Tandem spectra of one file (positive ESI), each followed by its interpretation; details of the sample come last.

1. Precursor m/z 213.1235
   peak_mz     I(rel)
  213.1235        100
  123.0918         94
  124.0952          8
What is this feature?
Ion formula C10H17N2O3+; adduct and structure open. Estimated probability 0.96. It comes off at 0.2 min.

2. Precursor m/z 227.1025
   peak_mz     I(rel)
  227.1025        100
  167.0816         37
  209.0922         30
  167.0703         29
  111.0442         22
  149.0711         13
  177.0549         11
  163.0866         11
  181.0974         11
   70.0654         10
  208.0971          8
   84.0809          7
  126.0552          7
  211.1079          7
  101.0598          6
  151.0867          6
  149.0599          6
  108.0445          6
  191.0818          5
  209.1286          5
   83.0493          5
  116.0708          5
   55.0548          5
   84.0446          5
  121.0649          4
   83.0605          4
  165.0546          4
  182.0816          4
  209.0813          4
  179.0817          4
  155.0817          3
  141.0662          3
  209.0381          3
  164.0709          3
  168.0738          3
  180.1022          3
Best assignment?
Main product ions: 209.0922 C10H13N2O3+, 167.0816 C8H11N2O2+. Ion formula C10H15N2O4+; adduct and structure open. Estimated probability 1.00. It comes off at 0.4 min.

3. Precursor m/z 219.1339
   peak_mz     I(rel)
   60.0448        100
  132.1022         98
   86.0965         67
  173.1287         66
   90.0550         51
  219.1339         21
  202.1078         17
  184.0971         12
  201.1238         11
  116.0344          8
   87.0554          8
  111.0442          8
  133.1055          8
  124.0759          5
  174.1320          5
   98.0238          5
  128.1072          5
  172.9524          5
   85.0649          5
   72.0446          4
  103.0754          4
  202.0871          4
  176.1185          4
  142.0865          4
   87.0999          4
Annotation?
Fragment formulas: 132.1022 C6H14NO2+, 86.0965 C5H12N+, 60.0448 C2H6NO+. Level 3: C9H18N2O4 | [M+H]+ | Serylleucine or isomer | N(C(=O)C(N)CO)C(CC(C)C)C(=O)O. Belongs to Organic acids and derivatives > Carboxylic acids and derivatives. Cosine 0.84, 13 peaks. It comes off at 0.6 min.

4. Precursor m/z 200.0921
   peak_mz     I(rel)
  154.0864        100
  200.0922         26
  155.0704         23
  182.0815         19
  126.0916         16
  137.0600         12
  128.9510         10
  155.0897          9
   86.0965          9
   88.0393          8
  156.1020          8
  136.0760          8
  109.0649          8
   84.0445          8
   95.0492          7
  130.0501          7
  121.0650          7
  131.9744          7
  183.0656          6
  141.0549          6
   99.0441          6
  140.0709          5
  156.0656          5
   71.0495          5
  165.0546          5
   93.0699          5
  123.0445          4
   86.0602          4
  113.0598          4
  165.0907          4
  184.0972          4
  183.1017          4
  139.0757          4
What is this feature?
Ion formula C9H14NO4+; adduct and structure open. Estimated probability 0.99. It comes off at 0.6 min.

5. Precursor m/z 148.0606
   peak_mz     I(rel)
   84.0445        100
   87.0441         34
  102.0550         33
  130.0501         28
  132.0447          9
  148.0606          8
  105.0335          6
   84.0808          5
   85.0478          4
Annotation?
Fragment formulas: 130.0501 C5H8NO3+, 102.0550 C4H8NO2+, 84.0445 C4H6NO+. Tentative: glutamic acid (C5H9NO4, [M+H]+), NC(CCC(=O)O)C(=O)O, or a close isomer. Class: Organic acids and derivatives > Carboxylic acids and derivatives. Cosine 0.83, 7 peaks. It comes off at 0.6 min.

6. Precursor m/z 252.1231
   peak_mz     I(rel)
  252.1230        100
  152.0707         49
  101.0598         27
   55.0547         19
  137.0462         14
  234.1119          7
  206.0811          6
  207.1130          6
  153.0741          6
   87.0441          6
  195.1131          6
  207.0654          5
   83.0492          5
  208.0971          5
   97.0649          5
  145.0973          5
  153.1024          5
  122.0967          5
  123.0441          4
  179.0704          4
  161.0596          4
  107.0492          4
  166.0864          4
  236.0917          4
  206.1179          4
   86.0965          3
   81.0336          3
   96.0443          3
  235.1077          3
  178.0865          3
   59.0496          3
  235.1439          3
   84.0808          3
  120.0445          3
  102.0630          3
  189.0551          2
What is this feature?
Assigned ions: 234.1119 C13H16NO3+, 206.0811 C11H12NO3+, 152.0707 C8H10NO2+, 101.0598 C5H9O2+, 87.0441 C4H7O2+, 55.0547 C4H7+. Ion formula C13H18NO4+; adduct and structure open. Estimated probability 0.99. It comes off at 0.7 min.

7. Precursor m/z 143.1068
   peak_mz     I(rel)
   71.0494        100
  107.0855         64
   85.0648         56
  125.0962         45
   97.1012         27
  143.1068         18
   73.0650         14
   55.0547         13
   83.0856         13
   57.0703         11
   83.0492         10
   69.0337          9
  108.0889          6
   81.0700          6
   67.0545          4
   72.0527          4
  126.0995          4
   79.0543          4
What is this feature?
Ion formula C8H15O2+; adduct and structure open. Estimated probability 1.00. It comes off at 0.9 min.

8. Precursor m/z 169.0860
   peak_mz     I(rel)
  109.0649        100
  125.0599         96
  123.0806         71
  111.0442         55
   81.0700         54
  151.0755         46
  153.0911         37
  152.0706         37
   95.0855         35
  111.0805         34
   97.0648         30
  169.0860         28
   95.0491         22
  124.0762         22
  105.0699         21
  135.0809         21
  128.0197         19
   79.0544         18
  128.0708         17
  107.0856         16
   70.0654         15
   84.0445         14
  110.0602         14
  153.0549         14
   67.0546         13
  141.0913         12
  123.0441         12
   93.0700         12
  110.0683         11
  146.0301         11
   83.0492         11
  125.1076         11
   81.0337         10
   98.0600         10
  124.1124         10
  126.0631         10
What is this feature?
Assigned ions: 151.0755 C9H11O2+, 125.0599 C7H9O2+, 123.0806 C8H11O+, 111.0442 C6H7O2+, 109.0649 C7H9O+, 81.0700 C6H9+. The ion is best explained as C9H13O3+. It comes off at 1.0 min.

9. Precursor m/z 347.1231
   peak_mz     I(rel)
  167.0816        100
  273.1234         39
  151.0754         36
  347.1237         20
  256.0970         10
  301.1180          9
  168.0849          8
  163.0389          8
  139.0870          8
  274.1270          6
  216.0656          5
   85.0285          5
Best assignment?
Peaks explained: 273.1234 C15H17N2O3+, 256.0970 C15H14NO3+, 167.0816 C8H11N2O2+, 151.0754 C9H11O2+. C17H19N2O6+; most likely C17H18N2O6 as [M+H]+. No structure assigned. Estimated probability 0.94. It comes off at 1.1 min.

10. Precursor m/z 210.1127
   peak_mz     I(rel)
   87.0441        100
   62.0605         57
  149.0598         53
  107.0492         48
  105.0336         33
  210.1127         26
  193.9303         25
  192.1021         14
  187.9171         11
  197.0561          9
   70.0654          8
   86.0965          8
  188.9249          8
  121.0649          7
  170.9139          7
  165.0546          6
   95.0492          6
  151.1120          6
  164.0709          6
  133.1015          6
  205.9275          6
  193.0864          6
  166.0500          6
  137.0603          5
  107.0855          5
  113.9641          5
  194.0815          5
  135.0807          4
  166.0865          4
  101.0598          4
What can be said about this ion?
Peaks explained: 87.0441 C4H7O2+, 62.0605 C2H8NO+. Ion formula C11H16NO3+; adduct and structure open. Estimated probability 0.99. It comes off at 1.2 min.
Candidates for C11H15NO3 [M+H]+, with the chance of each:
  NCCOC(=O)CCc1ccccc1O, p=0.06
  N-(2-hydroxyethyl)-3-(4-hydroxyphenyl)propanamide, O=C(CCc1ccc(O)cc1)NCCO, p=0.05
  N-(2-hydroxyethyl)-3-(2-hydroxyphenyl)propanamide, O=C(CCc1ccccc1O)NCCO, p=0.04
  not listed, p=0.85

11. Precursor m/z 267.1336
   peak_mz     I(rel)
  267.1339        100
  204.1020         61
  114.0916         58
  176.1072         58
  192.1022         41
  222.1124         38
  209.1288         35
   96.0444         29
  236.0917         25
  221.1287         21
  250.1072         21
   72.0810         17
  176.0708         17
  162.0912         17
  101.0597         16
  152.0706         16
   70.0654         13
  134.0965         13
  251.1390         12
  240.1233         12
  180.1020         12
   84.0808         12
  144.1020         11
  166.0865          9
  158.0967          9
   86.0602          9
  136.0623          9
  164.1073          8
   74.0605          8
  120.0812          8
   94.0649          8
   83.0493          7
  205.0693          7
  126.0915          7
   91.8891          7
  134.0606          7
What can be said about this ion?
Assigned ions: 204.1020 C12H14NO2+, 114.0916 C6H12NO+. C13H19N2O4+; most likely C13H18N2O4 as [M+H]+. No structure assigned. Estimated probability 0.84. It comes off at 1.2 min.

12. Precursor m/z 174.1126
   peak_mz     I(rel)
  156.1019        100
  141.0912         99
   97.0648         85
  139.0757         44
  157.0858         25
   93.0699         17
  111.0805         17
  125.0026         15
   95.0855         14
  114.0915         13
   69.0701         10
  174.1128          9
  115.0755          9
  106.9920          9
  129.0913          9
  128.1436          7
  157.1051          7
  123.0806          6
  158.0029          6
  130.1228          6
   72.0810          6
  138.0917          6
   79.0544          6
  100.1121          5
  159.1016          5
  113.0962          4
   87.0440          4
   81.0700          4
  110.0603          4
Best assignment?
Peaks explained: 156.1019 C8H14NO2+, 97.0648 C6H9O+. Ion formula C8H16NO3+; adduct and structure open. Estimated probability 0.94. It comes off at 1.2 min.
